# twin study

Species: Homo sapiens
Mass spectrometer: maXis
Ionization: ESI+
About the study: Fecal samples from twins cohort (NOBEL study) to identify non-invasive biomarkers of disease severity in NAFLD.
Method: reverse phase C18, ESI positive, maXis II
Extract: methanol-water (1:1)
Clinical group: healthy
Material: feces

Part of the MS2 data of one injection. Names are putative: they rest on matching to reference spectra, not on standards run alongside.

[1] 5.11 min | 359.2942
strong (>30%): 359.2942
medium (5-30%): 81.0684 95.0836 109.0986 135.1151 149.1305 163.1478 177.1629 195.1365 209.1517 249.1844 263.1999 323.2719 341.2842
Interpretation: Ion formula C24H39O2+; adduct and structure open. Likely class: Steroids and steroid derivatives.

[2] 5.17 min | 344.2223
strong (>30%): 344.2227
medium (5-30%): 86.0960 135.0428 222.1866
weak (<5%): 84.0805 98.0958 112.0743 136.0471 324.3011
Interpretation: [M+H]+ of C21H29NO3. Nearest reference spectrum Piperolein B, O=C(CCCCCCC=Cc1ccc2c(c1)OCO2)N1CCCCC1; the fit is partial, so an isomer is as likely.

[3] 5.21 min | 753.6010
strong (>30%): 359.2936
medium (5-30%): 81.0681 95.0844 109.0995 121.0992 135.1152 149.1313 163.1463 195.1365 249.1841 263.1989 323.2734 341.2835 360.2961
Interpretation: Ion formula C48H81O6+; adduct and structure open. Likely class: Steroids and steroid derivatives.

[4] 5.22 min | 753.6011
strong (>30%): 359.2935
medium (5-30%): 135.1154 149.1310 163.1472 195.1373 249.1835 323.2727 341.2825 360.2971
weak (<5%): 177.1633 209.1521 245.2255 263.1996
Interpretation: Ion formula C48H81O6+; adduct and structure open.

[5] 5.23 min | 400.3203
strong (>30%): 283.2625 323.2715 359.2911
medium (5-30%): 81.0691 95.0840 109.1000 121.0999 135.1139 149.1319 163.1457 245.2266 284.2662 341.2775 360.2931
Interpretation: Tentative composition C26H42NO2+.
